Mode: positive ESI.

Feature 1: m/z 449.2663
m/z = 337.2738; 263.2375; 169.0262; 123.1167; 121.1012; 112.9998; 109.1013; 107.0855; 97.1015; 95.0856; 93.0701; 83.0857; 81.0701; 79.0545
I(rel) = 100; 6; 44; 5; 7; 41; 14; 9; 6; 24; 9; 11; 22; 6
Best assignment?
Likely formula C22H41O7P ([M+H]+, ion C22H42O7P+). Likely class: Glycerophospholipids. Confidence 0.97. RT 310 s.
Fragment ions: m/z 337.2738 C21H37O3+ loss of CH5O4P; m/z 263.2375 C18H31O+ loss of C4H11O6P; m/z 169.0262 C4H10O5P+; m/z 123.1167 C9H15+; m/z 121.1012 C9H13+; m/z 112.9998 CH6O4P+; m/z 109.1013 C8H13+; m/z 107.0855 C8H11+; m/z 97.1015 C7H13+; m/z 95.0856 C7H11+; m/z 93.0701 C7H9+; m/z 83.0857 C6H11+; m/z 81.0701 C6H9+; m/z 79.0545 C6H7+
Candidates for C22H41O7P [M+H]+, with the chance of each: CCCCCC=CCC=CCCCCCCCC(=O)OCC(O)COP(=O)(O)OC 0.44; CCCCCC=CCC=CCCCCCCCC(=O)OC(CO)COP(=O)(O)OC (in silico) 0.05; something else 0.51

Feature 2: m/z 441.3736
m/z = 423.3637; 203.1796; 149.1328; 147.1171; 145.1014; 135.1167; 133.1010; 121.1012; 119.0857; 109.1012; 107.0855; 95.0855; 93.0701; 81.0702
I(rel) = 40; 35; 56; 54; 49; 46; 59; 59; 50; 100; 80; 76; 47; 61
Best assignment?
Ion formula C30H49O2+; adduct and structure open. Confidence 1.00. RT 343 s.
Fragment ions: m/z 423.3637 C30H47O+ loss of H2O; m/z 203.1796 C15H23+; m/z 149.1328 C11H17+; m/z 147.1171 C11H15+; m/z 145.1014 C11H13+; m/z 135.1167 C10H15+; m/z 133.1010 C10H13+; m/z 121.1012 C9H13+; m/z 119.0857 C9H11+; m/z 109.1012 C8H13+; m/z 107.0855 C8H11+; m/z 95.0855 C7H11+; m/z 93.0701 C7H9+; m/z 81.0702 C6H9+

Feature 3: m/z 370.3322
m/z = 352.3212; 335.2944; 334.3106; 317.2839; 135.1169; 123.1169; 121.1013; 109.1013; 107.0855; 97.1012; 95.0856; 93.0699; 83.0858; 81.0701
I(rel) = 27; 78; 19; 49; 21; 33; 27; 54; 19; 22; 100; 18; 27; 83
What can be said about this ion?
Likely formula C22H43NO3 ([M+H]+, ion C22H44NO3+). Confidence 0.80. RT 319 s.
Fragment ions: m/z 352.3212 C22H42NO2+ loss of H2O; m/z 335.2944 C22H39O2+ loss of H2O + NH3; m/z 334.3106 C22H40NO+ loss of 2 H2O; m/z 317.2839 C22H37O+ loss of 2 H2O + NH3; m/z 135.1169 C10H15+; m/z 123.1169 C9H15+; m/z 121.1013 C9H13+; m/z 109.1013 C8H13+; m/z 107.0855 C8H11+; m/z 97.1012 C7H13+; m/z 95.0856 C7H11+; m/z 93.0699 C7H9+; m/z 83.0858 C6H11+; m/z 81.0701 C6H9+

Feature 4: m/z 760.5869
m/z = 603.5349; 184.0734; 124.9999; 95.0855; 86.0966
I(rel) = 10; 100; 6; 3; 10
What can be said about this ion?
[M+H]+ of PC 34:1, C42H82NO8P (rule-based lipid annotation). RT 353 s.
Fragment ions: m/z 603.5349 C39H71O4+ loss of C3H12NO4P; m/z 184.0734 C5H15NO4P+; m/z 124.9999 C2H6O4P+; m/z 86.0966 C5H12N+

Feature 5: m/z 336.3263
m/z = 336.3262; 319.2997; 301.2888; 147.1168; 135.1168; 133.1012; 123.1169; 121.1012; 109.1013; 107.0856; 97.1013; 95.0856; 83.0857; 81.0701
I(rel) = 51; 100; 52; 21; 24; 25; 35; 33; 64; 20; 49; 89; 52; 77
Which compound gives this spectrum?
Ion formula C22H42NO+; adduct and structure open. Confidence 0.99. RT 343 s.
Fragment ions: m/z 336.3262 precursor; m/z 319.2997 C22H39O+ loss of NH3; m/z 301.2888 C22H37+ loss of H2O + NH3; m/z 147.1168 C11H15+ loss of C11H27NO; m/z 135.1168 C10H15+; m/z 133.1012 C10H13+; m/z 123.1169 C9H15+; m/z 121.1012 C9H13+; m/z 109.1013 C8H13+; m/z 107.0856 C8H11+; m/z 97.1013 C7H13+; m/z 95.0856 C7H11+; m/z 83.0857 C6H11+; m/z 81.0701 C6H9+

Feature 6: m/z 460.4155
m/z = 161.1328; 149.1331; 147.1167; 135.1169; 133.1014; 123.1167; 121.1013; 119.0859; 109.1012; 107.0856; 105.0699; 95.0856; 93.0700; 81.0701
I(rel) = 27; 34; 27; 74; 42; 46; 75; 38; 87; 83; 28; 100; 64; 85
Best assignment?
Likely formula C30H50O2 ([M+NH4]+, ion C30H54NO2+). Likely class: Prenol lipids. Confidence 0.95. RT 366 s.
Fragment ions: m/z 161.1328 C12H17+; m/z 149.1331 C11H17+; m/z 147.1167 C11H15+; m/z 135.1169 C10H15+; m/z 133.1014 C10H13+; m/z 123.1167 C9H15+; m/z 121.1013 C9H13+; m/z 119.0859 C9H11+; m/z 109.1012 C8H13+; m/z 107.0856 C8H11+; m/z 105.0699 C8H9+; m/z 95.0856 C7H11+; m/z 93.0700 C7H9+; m/z 81.0701 C6H9+
Candidates for C30H50O2 [M+NH4]+, with the chance of each: diepoxysqualene, CC(=CCCC=C(C)CCC=C(C)CCC1OC1(C)C)CCC=C(C)CCC1OC1(C)C 0.20; CC(=CCCC=C(C)CCC1OC1(C)C)CCC=C(C)CCC=C(C)CCC1OC1(C)C 0.03; something else 0.77

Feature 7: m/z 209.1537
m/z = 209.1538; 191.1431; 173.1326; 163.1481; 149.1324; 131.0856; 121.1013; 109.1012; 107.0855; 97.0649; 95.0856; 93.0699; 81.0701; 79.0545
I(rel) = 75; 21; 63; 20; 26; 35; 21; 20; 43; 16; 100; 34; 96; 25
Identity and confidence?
Ion formula C13H21O2+; adduct and structure open. Confidence 1.00. RT 346 s.
Fragment ions: m/z 209.1538 precursor; m/z 191.1431 C13H19O+ loss of H2O; m/z 173.1326 C13H17+ loss of 2 H2O; m/z 163.1481 C12H19+ loss of CH2O2; m/z 149.1324 C11H17+ loss of C2H4O2; m/z 131.0856 C10H11+ loss of C3H10O2; m/z 121.1013 C9H13+ loss of C4H8O2; m/z 109.1012 C8H13+ loss of C5H8O2; m/z 107.0855 C8H11+ loss of C5H10O2; m/z 97.0649 C6H9O+ loss of C7H12O; m/z 95.0856 C7H11+ loss of C6H10O2; m/z 93.0699 C7H9+ loss of C6H12O2; m/z 81.0701 C6H9+ loss of C7H12O2; m/z 79.0545 C6H7+ loss of C7H14O2

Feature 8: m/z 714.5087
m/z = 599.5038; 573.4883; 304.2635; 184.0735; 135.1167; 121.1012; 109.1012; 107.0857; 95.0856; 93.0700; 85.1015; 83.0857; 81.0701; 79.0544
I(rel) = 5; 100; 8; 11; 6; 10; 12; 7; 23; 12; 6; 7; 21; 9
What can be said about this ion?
Ion formula C39H73NO8P+; adduct and structure open. Likely class: Glycerophospholipids. Confidence 1.00. RT 332 s.
Fragment ions: m/z 573.4883 C37H65O4+ loss of C2H8NO4P; m/z 304.2635 C20H34NO+; m/z 184.0735 C5H15NO4P+; m/z 135.1167 C10H15+; m/z 121.1012 C9H13+; m/z 109.1012 C8H13+; m/z 107.0857 C8H11+; m/z 95.0856 C7H11+; m/z 93.0700 C7H9+; m/z 85.1015 C6H13+; m/z 83.0857 C6H11+; m/z 81.0701 C6H9+; m/z 79.0544 C6H7+

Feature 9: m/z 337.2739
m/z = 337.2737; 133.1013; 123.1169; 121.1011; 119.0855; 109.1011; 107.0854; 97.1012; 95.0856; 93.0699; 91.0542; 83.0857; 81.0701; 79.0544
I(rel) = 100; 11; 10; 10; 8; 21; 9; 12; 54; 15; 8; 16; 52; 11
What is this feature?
Ion formula C21H37O3+; adduct and structure open. Confidence 1.00. RT 309 s.
Fragment ions: m/z 337.2737 precursor; m/z 133.1013 C10H13+; m/z 123.1169 C9H15+; m/z 121.1011 C9H13+; m/z 119.0855 C9H11+; m/z 109.1011 C8H13+; m/z 107.0854 C8H11+; m/z 97.1012 C7H13+; m/z 95.0856 C7H11+; m/z 93.0699 C7H9+; m/z 91.0542 C7H7+; m/z 83.0857 C6H11+; m/z 81.0701 C6H9+; m/z 79.0544 C6H7+

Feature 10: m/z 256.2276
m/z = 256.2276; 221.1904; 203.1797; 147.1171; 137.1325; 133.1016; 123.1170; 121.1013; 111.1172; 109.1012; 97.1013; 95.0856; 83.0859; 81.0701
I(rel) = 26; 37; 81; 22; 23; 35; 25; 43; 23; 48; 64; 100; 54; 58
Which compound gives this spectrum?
Ion formula C15H30NO2+; adduct and structure open. Confidence 0.99. RT 288 s.
Fragment ions: m/z 256.2276 precursor; m/z 221.1904 C15H25O+ loss of H2O + NH3; m/z 203.1797 C15H23+ loss of 2 H2O + NH3; m/z 137.1325 C10H17+ loss of C5H13NO2; m/z 133.1016 C10H13+ loss of C5H17NO2; m/z 123.1170 C9H15+ loss of C6H15NO2; m/z 121.1013 C9H13+ loss of C6H17NO2; m/z 111.1172 C8H15+ loss of C7H15NO2; m/z 109.1012 C8H13+ loss of C7H17NO2; m/z 97.1013 C7H13+ loss of C8H17NO2; m/z 95.0856 C7H11+ loss of C8H19NO2; m/z 83.0859 C6H11+ loss of C9H19NO2; m/z 81.0701 C6H9+ loss of C9H21NO2

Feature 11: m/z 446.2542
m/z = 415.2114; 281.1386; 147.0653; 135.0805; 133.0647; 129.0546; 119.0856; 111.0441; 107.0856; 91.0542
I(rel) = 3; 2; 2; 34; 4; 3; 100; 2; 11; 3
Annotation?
Ion formula C25H36NO6+; adduct and structure open. Confidence 1.00. RT 298 s.
Fragment ions: m/z 135.0805 C9H11O+; m/z 119.0856 C9H11+; m/z 107.0856 C8H11+

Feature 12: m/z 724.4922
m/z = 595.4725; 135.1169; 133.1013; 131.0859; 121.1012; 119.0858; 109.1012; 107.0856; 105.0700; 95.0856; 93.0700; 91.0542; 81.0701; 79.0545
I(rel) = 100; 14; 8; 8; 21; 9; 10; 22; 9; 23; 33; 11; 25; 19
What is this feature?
Ion formula C38H72NNaO8P+; adduct and structure open. Another ion of the same compound would help confirm this. Confidence 0.91. RT 363 s.
Fragment ions: m/z 135.1169 C10H15+; m/z 133.1013 C10H13+; m/z 131.0859 C10H11+; m/z 121.1012 C9H13+; m/z 119.0858 C9H11+; m/z 109.1012 C8H13+; m/z 107.0856 C8H11+; m/z 105.0700 C8H9+; m/z 95.0856 C7H11+; m/z 93.0700 C7H9+; m/z 91.0542 C7H7+; m/z 81.0701 C6H9+; m/z 79.0545 C6H7+

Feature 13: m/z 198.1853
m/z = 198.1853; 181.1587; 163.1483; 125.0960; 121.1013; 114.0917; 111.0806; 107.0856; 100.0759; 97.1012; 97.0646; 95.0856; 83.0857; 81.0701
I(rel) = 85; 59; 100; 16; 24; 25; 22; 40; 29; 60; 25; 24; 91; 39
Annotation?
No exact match. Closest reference: 3-hydroxylauric acid, CCCCCCCCCC(O)CC(=O)O ([M+H-H2O]+ 199.1693), shifted by -0.9840 (+HN -O). That gives C12H24NO+. Likely change: O replaced by NH (such as acid to amide). RT 345 s.
Fragment ions: m/z 198.1853 precursor; m/z 181.1587 C12H21O+ loss of NH3; m/z 163.1483 C12H19+ loss of H2O + NH3; m/z 125.0960 C8H13O+ loss of C4H11N; m/z 121.1013 C9H13+ loss of C3H11NO; m/z 114.0917 C6H12NO+ loss of C6H12; m/z 111.0806 C7H11O+ loss of C5H13N; m/z 107.0856 C8H11+ loss of C4H13NO; m/z 100.0759 C5H10NO+ loss of C7H14; m/z 97.1012 C7H13+ loss of C5H11NO; m/z 97.0646 C6H9O+ loss of C6H15N; m/z 95.0856 C7H11+ loss of C5H13NO; m/z 83.0857 C6H11+ loss of C6H13NO; m/z 81.0701 C6H9+ loss of C6H15NO

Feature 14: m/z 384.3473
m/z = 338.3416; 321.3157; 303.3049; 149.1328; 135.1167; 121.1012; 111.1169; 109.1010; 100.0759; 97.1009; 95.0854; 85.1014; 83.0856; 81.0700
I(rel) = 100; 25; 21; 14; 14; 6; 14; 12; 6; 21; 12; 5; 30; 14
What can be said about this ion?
Likely formula C23H45NO3 ([M+H]+, ion C23H46NO3+). Confidence 0.97. RT 348 s.
Fragment ions: m/z 338.3416 C22H44NO+ loss of CH2O2; m/z 321.3157 C22H41O+ loss of CH5NO2; m/z 303.3049 C22H39+ loss of CH7NO3; m/z 149.1328 C11H17+; m/z 135.1167 C10H15+; m/z 121.1012 C9H13+; m/z 111.1169 C8H15+; m/z 109.1010 C8H13+; m/z 100.0759 C5H10NO+; m/z 97.1009 C7H13+; m/z 95.0854 C7H11+; m/z 85.1014 C6H13+; m/z 83.0856 C6H11+; m/z 81.0700 C6H9+
Candidates for C23H45NO3 [M+H]+, with the chance of each: 23-amino-23-oxotricosanoic acid, NC(=O)CCCCCCCCCCCCCCCCCCCCCC(=O)O 0.14; something else 0.86

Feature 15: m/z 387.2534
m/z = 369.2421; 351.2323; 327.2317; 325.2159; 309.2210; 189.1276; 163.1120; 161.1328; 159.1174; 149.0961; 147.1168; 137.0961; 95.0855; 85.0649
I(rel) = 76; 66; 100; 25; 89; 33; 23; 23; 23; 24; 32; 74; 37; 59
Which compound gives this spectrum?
Ion formula C24H35O4+; adduct and structure open. Confidence 1.00. RT 313 s.
Fragment ions: m/z 369.2421 C24H33O3+ loss of H2O; m/z 351.2323 C24H31O2+ loss of 2 H2O; m/z 327.2317 C22H31O2+ loss of C2H4O2; m/z 325.2159 C22H29O2+ loss of C2H6O2; m/z 309.2210 C22H29O+ loss of C2H6O3; m/z 189.1276 C13H17O+ loss of C11H18O3; m/z 163.1120 C11H15O+; m/z 161.1328 C12H17+; m/z 159.1174 C12H15+; m/z 149.0961 C10H13O+; m/z 147.1168 C11H15+; m/z 137.0961 C9H13O+; m/z 95.0855 C7H11+; m/z 85.0649 C5H9O+

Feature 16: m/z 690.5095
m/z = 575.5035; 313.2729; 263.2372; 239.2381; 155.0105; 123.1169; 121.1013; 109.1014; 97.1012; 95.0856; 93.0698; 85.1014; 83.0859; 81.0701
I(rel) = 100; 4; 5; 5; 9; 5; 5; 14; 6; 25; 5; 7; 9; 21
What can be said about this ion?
Ion formula C37H73NO8P+; adduct and structure open. Likely class: Glycerophospholipids. Confidence 1.00. RT 338 s.
Fragment ions: m/z 313.2729 C19H37O3+; m/z 263.2372 C18H31O+; m/z 239.2381 C16H31O+; m/z 155.0105 C3H8O5P+; m/z 123.1169 C9H15+; m/z 121.1013 C9H13+; m/z 109.1014 C8H13+; m/z 97.1012 C7H13+; m/z 95.0856 C7H11+; m/z 93.0698 C7H9+; m/z 85.1014 C6H13+; m/z 83.0859 C6H11+; m/z 81.0701 C6H9+

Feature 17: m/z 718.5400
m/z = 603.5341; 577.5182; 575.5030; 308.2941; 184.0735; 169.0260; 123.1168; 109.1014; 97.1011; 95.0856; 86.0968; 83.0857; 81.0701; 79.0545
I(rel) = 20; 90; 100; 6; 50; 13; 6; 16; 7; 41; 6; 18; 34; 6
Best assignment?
Ion formula C39H77NO8P+; adduct and structure open. Likely class: Glycerophospholipids. Confidence 0.99. RT 328 s.
Fragment ions: m/z 577.5182 C37H69O4+ loss of C2H8NO4P; m/z 575.5030 C37H67O4+ loss of C2H10NO4P; m/z 308.2941 C20H38NO+; m/z 184.0735 C5H15NO4P+; m/z 169.0260 C4H10O5P+; m/z 123.1168 C9H15+; m/z 109.1014 C8H13+; m/z 97.1011 C7H13+; m/z 95.0856 C7H11+; m/z 86.0968 C5H12N+; m/z 83.0857 C6H11+; m/z 81.0701 C6H9+; m/z 79.0545 C6H7+

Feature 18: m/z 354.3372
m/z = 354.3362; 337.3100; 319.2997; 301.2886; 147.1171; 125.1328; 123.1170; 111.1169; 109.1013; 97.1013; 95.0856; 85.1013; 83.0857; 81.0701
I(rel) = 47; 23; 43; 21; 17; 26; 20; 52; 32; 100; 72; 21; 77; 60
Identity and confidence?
Ion formula C22H44NO2+; adduct and structure open. Confidence 0.96. RT 340 s.
Fragment ions: m/z 354.3362 precursor; m/z 337.3100 C22H41O2+ loss of NH3; m/z 319.2997 C22H39O+ loss of H2O + NH3; m/z 301.2886 C22H37+ loss of 2 H2O + NH3; m/z 147.1171 C11H15+; m/z 125.1328 C9H17+; m/z 123.1170 C9H15+; m/z 111.1169 C8H15+; m/z 109.1013 C8H13+; m/z 97.1013 C7H13+; m/z 95.0856 C7H11+; m/z 85.1013 C6H13+; m/z 83.0857 C6H11+; m/z 81.0701 C6H9+

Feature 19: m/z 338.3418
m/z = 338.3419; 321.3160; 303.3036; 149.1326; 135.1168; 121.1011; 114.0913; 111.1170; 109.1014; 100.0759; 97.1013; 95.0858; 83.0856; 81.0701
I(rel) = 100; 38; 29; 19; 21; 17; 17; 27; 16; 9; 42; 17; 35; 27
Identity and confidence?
Likely formula C22H43NO ([M+H]+, ion C22H44NO+). Likely class: Fatty Acyls. Confidence 0.95. RT 339 s.
Fragment ions: m/z 338.3419 precursor; m/z 321.3160 C22H41O+ loss of NH3; m/z 303.3036 C22H39+ loss of H2O + NH3; m/z 149.1326 C11H17+ loss of C11H27NO; m/z 135.1168 C10H15+; m/z 121.1011 C9H13+; m/z 114.0913 C6H12NO+; m/z 111.1170 C8H15+; m/z 109.1014 C8H13+; m/z 100.0759 C5H10NO+; m/z 97.1013 C7H13+; m/z 95.0858 C7H11+; m/z 83.0856 C6H11+; m/z 81.0701 C6H9+

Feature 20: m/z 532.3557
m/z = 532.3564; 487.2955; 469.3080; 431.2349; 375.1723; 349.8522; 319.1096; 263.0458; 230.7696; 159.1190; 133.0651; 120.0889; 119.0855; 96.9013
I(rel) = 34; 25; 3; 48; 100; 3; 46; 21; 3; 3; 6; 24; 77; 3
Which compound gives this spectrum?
No confident match or formula. RT 341 s.

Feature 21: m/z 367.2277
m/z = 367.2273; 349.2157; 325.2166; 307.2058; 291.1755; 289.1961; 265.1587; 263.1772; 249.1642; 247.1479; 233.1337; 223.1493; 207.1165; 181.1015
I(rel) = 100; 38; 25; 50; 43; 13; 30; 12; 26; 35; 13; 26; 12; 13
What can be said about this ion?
Ion formula C24H31O3+; adduct and structure open. Likely class: Steroids and steroid derivatives. Confidence 1.00. RT 275 s.
Fragment ions: m/z 367.2273 precursor; m/z 349.2157 C24H29O2+ loss of H2O; m/z 325.2166 C22H29O2+ loss of C2H2O; m/z 307.2058 C22H27O+ loss of C2H4O2; m/z 291.1755 C21H23O+ loss of C3H8O2; m/z 289.1961 C22H25+ loss of C2H6O3; m/z 265.1587 C19H21O+ loss of C5H10O2; m/z 249.1642 C19H21+ loss of C5H10O3; m/z 247.1479 C19H19+ loss of C5H12O3; m/z 233.1337 C18H17+ loss of C6H14O3; m/z 223.1493 C17H19+ loss of C7H12O3; m/z 207.1165 C16H15+ loss of C8H16O3; m/z 181.1015 C14H13+ loss of C10H18O3

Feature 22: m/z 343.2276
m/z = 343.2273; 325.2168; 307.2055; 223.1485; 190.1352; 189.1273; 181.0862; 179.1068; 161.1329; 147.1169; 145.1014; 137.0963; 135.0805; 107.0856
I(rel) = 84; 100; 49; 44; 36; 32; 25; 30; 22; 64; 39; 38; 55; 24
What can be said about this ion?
Ion formula C22H31O3+; adduct and structure open. Confidence 1.00. RT 274 s.
Fragment ions: m/z 343.2273 precursor; m/z 325.2168 C22H29O2+ loss of H2O; m/z 307.2055 C22H27O+ loss of 2 H2O; m/z 223.1485 C17H19+ loss of C5H12O3; m/z 190.1352 C13H18O+•; m/z 189.1273 C13H17O+ loss of C9H14O2; m/z 181.0862 C10H13O3+ loss of C12H18; m/z 179.1068 C11H15O2+ loss of C11H16O; m/z 161.1329 C12H17+ loss of C10H14O3; m/z 147.1169 C11H15+ loss of C11H16O3; m/z 145.1014 C11H13+ loss of C11H18O3; m/z 137.0963 C9H13O+; m/z 135.0805 C9H11O+; m/z 107.0856 C8H11+

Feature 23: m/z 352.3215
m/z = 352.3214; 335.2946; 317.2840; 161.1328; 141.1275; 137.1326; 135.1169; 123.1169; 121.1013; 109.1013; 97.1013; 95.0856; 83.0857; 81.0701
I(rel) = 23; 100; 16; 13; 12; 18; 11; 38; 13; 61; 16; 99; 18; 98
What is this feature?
Ion formula C22H42NO2+; adduct and structure open. Confidence 1.00. RT 333 s.
Fragment ions: m/z 352.3214 precursor; m/z 335.2946 C22H39O2+ loss of NH3; m/z 317.2840 C22H37O+ loss of H2O + NH3; m/z 161.1328 C12H17+ loss of C10H25NO2; m/z 141.1275 C9H17O+; m/z 137.1326 C10H17+; m/z 135.1169 C10H15+; m/z 123.1169 C9H15+; m/z 121.1013 C9H13+; m/z 109.1013 C8H13+; m/z 97.1013 C7H13+; m/z 95.0856 C7H11+; m/z 83.0857 C6H11+; m/z 81.0701 C6H9+

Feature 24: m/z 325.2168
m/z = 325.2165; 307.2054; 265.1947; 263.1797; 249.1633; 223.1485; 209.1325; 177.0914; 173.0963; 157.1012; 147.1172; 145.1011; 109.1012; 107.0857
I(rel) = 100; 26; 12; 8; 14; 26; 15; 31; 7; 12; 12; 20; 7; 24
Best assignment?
Ion formula C22H29O2+; adduct and structure open. Confidence 1.00. Possibly an in-source product of scan 21. RT 274 s.
Fragment ions: m/z 325.2165 precursor; m/z 307.2054 C22H27O+ loss of H2O; m/z 265.1947 C20H25+ loss of C2H4O2; m/z 263.1797 C20H23+ loss of C2H6O2; m/z 249.1633 C19H21+ loss of C3H8O2; m/z 223.1485 C17H19+ loss of C5H10O2; m/z 209.1325 C16H17+ loss of C6H12O2; m/z 177.0914 C11H13O2+ loss of C11H16; m/z 173.0963 C12H13O+ loss of C10H16O; m/z 157.1012 C12H13+ loss of C10H16O2; m/z 147.1172 C11H15+ loss of C11H14O2; m/z 145.1011 C11H13+ loss of C11H16O2; m/z 109.1012 C8H13+; m/z 107.0857 C8H11+

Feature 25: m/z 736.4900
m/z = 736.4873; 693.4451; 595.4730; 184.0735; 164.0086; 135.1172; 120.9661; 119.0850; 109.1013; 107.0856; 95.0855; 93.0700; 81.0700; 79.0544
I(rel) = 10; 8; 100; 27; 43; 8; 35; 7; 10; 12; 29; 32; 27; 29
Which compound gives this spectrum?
Ion formula C39H72NNaO8P+; adduct and structure open. Confidence 0.92. RT 311 s.
Fragment ions: m/z 736.4873 precursor; m/z 693.4451 C37H67NaO8P+ loss of C2H5N; m/z 164.0086 C2H8NNaO4P+; m/z 135.1172 C10H15+; m/z 119.0850 C9H11+; m/z 109.1013 C8H13+; m/z 107.0856 C8H11+; m/z 95.0855 C7H11+; m/z 93.0700 C7H9+; m/z 81.0700 C6H9+; m/z 79.0544 C6H7+

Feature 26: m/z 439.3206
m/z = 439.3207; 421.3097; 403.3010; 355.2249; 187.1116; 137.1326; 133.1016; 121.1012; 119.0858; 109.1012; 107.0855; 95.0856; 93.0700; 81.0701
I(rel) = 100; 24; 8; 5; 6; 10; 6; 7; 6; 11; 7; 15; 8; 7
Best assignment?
Ion formula C29H43O3+; adduct and structure open. Confidence 1.00. RT 317 s.
Fragment ions: m/z 439.3207 precursor; m/z 421.3097 C29H41O2+ loss of H2O; m/z 403.3010 C29H39O+ loss of 2 H2O; m/z 187.1116 C13H15O+; m/z 137.1326 C10H17+; m/z 133.1016 C10H13+; m/z 121.1012 C9H13+; m/z 119.0858 C9H11+; m/z 109.1012 C8H13+; m/z 107.0855 C8H11+; m/z 95.0856 C7H11+; m/z 93.0700 C7H9+; m/z 81.0701 C6H9+

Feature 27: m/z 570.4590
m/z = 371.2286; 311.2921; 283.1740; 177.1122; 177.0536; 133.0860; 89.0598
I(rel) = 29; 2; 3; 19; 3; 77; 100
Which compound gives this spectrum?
Likely formula C29H60O9 ([M+NH4]+, ion C29H64NO9+). Confidence 0.96. RT 333 s.
Fragment ions: m/z 371.2286 C16H35O9+ loss of C13H29N; m/z 177.1122 C8H17O4+; m/z 133.0860 C6H13O3+; m/z 89.0598 C4H9O2+
Candidates for C29H60O9 [M+NH4]+, with the chance of each: CCCCCCCCCCCC(C)OCCOCCOCCOCCOCCOCCOCCOCCO 0.26; CCCCCCCCCCCCCOCCOCCOCCOCCOCCOCCOCCOCCO 0.14; CCCCCCCCCCC(CC)OCCOCCOCCOCCOCCOCCOCCOCCO (in silico) 0.04; CCCCCCC(CCCCCC)OCCOCCOCCOCCOCCOCCOCCOCCO (in silico) 0.03; something else 0.53

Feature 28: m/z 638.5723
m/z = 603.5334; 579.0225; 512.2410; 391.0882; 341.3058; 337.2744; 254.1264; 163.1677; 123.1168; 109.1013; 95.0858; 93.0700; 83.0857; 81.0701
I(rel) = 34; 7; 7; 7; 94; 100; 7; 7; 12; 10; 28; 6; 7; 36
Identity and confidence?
Level 3: DG 18:0_18:2 | C39H72O5 | [M+NH4]+. RT 366 s.
Fragment ions: m/z 603.5334 C39H71O4+ loss of H2O + NH3; m/z 341.3058 C21H41O3+; m/z 337.2744 C21H37O3+; m/z 123.1168 C9H15+; m/z 109.1013 C8H13+; m/z 95.0858 C7H11+; m/z 93.0700 C7H9+; m/z 83.0857 C6H11+; m/z 81.0701 C6H9+

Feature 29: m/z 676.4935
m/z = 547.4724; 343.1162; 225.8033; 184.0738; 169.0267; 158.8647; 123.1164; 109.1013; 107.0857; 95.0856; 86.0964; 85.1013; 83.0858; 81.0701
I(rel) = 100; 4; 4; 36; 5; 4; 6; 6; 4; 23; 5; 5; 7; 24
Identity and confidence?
Ion formula C36H71NO8P+; adduct and structure open. Confidence 0.97. RT 337 s.
Fragment ions: m/z 547.4724 C35H63O4+ loss of CH8NO4P; m/z 184.0738 C5H15NO4P+; m/z 169.0267 C4H10O5P+; m/z 123.1164 C9H15+; m/z 109.1013 C8H13+; m/z 95.0856 C7H11+; m/z 85.1013 C6H13+; m/z 83.0858 C6H11+; m/z 81.0701 C6H9+

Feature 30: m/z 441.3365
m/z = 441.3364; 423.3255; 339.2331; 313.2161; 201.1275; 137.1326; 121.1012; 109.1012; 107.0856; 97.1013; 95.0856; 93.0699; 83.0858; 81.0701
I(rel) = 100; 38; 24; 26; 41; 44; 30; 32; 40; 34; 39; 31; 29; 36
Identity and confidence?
Ion formula C29H45O3+; adduct and structure open. Confidence 1.00. RT 324 s.
Fragment ions: m/z 441.3364 precursor; m/z 423.3255 C29H43O2+ loss of H2O; m/z 339.2331 C23H31O2+ loss of C6H14O; m/z 313.2161 C21H29O2+ loss of C8H16O; m/z 201.1275 C14H17O+; m/z 137.1326 C10H17+; m/z 121.1012 C9H13+; m/z 109.1012 C8H13+; m/z 107.0856 C8H11+; m/z 97.1013 C7H13+; m/z 95.0856 C7H11+; m/z 93.0699 C7H9+; m/z 83.0858 C6H11+; m/z 81.0701 C6H9+

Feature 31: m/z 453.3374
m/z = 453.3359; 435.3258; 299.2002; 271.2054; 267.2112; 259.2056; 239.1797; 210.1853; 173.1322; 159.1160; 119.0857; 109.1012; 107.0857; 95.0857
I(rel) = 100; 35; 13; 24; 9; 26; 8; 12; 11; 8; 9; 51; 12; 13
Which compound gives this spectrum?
Ion formula C30H45O3+; adduct and structure open. Confidence 1.00. RT 302 s.
Fragment ions: m/z 453.3359 precursor; m/z 435.3258 C30H43O2+ loss of H2O; m/z 299.2002 C20H27O2+ loss of C10H18O; m/z 271.2054 C19H27O+ loss of C11H18O2; m/z 267.2112 C20H27+ loss of C10H18O3; m/z 259.2056 C18H27O+ loss of C12H18O2; m/z 239.1797 C18H23+; m/z 173.1322 C13H17+; m/z 159.1160 C12H15+; m/z 119.0857 C9H11+; m/z 109.1012 C8H13+; m/z 107.0857 C8H11+; m/z 95.0857 C7H11+

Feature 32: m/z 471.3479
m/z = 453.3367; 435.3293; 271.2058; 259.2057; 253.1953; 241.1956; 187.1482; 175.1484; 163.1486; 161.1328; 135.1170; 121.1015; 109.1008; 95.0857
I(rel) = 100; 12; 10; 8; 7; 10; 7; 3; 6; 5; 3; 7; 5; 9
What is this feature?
Ion formula C30H47O4+; adduct and structure open. Confidence 1.00. RT 302 s.
Fragment ions: m/z 453.3367 C30H45O3+ loss of H2O; m/z 271.2058 C19H27O+; m/z 259.2057 C18H27O+; m/z 253.1953 C19H25+; m/z 241.1956 C18H25+; m/z 187.1482 C14H19+; m/z 163.1486 C12H19+; m/z 161.1328 C12H17+; m/z 121.1015 C9H13+; m/z 109.1008 C8H13+; m/z 95.0857 C7H11+

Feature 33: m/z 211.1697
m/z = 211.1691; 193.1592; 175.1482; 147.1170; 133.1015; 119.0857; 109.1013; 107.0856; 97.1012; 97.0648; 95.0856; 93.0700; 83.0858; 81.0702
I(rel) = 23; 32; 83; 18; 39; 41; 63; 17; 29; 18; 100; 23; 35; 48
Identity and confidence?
Ion formula C13H23O2+; adduct and structure open. Confidence 1.00. RT 245 s.
Fragment ions: m/z 211.1691 precursor; m/z 193.1592 C13H21O+ loss of H2O; m/z 175.1482 C13H19+ loss of 2 H2O; m/z 147.1170 C11H15+ loss of C2H8O2; m/z 133.1015 C10H13+ loss of C3H10O2; m/z 109.1013 C8H13+ loss of C5H10O2; m/z 107.0856 C8H11+ loss of C5H12O2; m/z 97.1012 C7H13+ loss of C6H10O2; m/z 97.0648 C6H9O+ loss of C7H14O; m/z 95.0856 C7H11+ loss of C6H12O2; m/z 93.0700 C7H9+ loss of C6H14O2; m/z 83.0858 C6H11+ loss of C7H12O2; m/z 81.0702 C6H9+ loss of C7H14O2

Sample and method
Organism or sample type: Cucumis melo
Instrument: Q Exactive
Preparation in this study: Melon root extracts analysed by LC-MS/MS on a Q Exactive; root sections start, middle and end sampled 5 days after bacterization.
Sample metadata: time: 5 days; material: root, middle section; treatment: Pseudomonas 1606 plus Bacillus 3610
Title: bacterized roots
Tags: Bacterized melon roots
Accession: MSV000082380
